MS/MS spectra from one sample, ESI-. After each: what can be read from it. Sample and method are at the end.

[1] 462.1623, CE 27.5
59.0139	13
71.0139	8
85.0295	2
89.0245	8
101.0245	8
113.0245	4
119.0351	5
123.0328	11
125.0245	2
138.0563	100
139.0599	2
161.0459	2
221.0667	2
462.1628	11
Likely formula C19H29NO12 ([M-H]-, ion C19H28NO12-). Confidence 0.99.
Peaks: 59.0139 C2H3O2-; 71.0139 C3H3O2-; 89.0245 C3H5O3-; 101.0245 C4H5O3-; 113.0245 C5H5O3-; 119.0351 C4H7O4-; 123.0328 C6H5NO2-•; 138.0563 C7H8NO2-; 462.1628 precursor

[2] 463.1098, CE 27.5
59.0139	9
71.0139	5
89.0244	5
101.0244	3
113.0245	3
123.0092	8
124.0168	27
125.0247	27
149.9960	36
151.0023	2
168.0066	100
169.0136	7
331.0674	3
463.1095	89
Likely formula C18H24O14 ([M-H]-, ion C18H23O14-). Class: Benzene and substituted derivatives. Confidence 0.98.
Peaks: 59.0139 C2H3O2-; 71.0139 C3H3O2-; 89.0244 C3H5O3-; 124.0168 C6H4O3-•; 125.0247 C6H5O3-; 168.0066 C7H4O5-•; 169.0136 C7H5O5-; 463.1095 precursor

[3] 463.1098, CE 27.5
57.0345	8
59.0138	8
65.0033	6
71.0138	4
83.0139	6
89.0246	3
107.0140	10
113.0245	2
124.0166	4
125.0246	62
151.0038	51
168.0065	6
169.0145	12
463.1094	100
Likely formula C18H24O14 ([M-H]-, ion C18H23O14-). Confidence 0.95.
Peaks: 57.0345 C3H5O-; 59.0138 C2H3O2-; 65.0033 C4HO-; 71.0138 C3H3O2-; 83.0139 C4H3O2-; 89.0246 C3H5O3-; 113.0245 C5H5O3-; 125.0246 C6H5O3-; 169.0145 C7H5O5-; 463.1094 precursor

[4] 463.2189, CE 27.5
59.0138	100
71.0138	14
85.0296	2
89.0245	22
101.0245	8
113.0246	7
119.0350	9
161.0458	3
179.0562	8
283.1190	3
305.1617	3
The ion is C21H35O11-. Class: Prenol lipids. Confidence 0.99.
Peaks: 59.0138 C2H3O2-; 71.0138 C3H3O2-; 89.0245 C3H5O3-; 101.0245 C4H5O3-; 113.0246 C5H5O3-; 119.0350 C4H7O4-; 179.0562 C6H11O6-

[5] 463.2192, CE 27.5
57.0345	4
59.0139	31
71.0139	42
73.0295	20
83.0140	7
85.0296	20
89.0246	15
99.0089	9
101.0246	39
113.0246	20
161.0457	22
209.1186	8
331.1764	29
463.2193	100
Likely formula C21H36O11 ([M-H]-, ion C21H35O11-). Class: Prenol lipids. Confidence 0.97.
Peaks: 57.0345 C3H5O-; 59.0139 C2H3O2-; 71.0139 C3H3O2-; 73.0295 C3H5O2-; 83.0140 C4H3O2-; 85.0296 C4H5O2-; 89.0246 C3H5O3-; 99.0089 C4H3O3-; 101.0246 C4H5O3-; 113.0246 C5H5O3-; 161.0457 C6H9O5-; 209.1186 C12H17O3-; 331.1764 C16H27O7-; 463.2193 precursor

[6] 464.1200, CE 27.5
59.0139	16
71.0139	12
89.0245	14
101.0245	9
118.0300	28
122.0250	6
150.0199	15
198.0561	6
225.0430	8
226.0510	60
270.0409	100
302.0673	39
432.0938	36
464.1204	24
Formula only (level 4): C21H23NO11, [M-H]-.
Peaks: 59.0139 C2H3O2-; 71.0139 C3H3O2-; 89.0245 C3H5O3-; 101.0245 C4H5O3-; 118.0300 C7H4NO-; 122.0250 C6H4NO2-; 150.0199 C7H4NO3-; 198.0561 C12H8NO2-; 226.0510 C13H8NO3-; 270.0409 C14H8NO5-; 302.0673 C15H12NO6-; 432.0938 C20H18NO10- loss of CH4O; 464.1204 precursor

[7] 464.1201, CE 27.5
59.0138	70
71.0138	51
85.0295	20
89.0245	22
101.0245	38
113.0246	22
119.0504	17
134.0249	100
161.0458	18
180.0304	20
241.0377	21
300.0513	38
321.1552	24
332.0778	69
Best ion formula, uncertain: C21H22NO11-. Confidence 0.60.
Peaks: 59.0138 C2H3O2-; 71.0138 C3H3O2-; 85.0295 C4H5O2-; 89.0245 C3H5O3-; 101.0245 C4H5O3-; 113.0246 C5H5O3-; 119.0504 C8H7O-; 134.0249 C7H4NO2-; 161.0458 C6H9O5-; 180.0304 C8H6NO4-; 241.0377 C13H7NO4-•; 300.0513 C15H10NO6-; 332.0778 C16H14NO7-

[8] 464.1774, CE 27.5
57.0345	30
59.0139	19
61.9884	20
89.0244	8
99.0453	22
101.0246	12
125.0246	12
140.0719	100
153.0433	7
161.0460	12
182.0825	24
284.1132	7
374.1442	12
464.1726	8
Best ion formula, uncertain: C19H30NO12-. Confidence 0.51.
Peaks: 57.0345 C3H5O-; 59.0139 C2H3O2-; 89.0244 C3H5O3-; 99.0453 C5H7O2-; 101.0246 C4H5O3-; 125.0246 C6H5O3-; 140.0719 C7H10NO2-; 161.0460 C6H9O5-; 182.0825 C9H12NO3-; 284.1132 C13H18NO6-; 464.1726 precursor

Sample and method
Species named by the depositors: Aconitum carmichaelii
MS platform: Q Exactive
Dataset: Reference metabolome of Aconitum carmichaelii, several tissues, redundant spectra removed
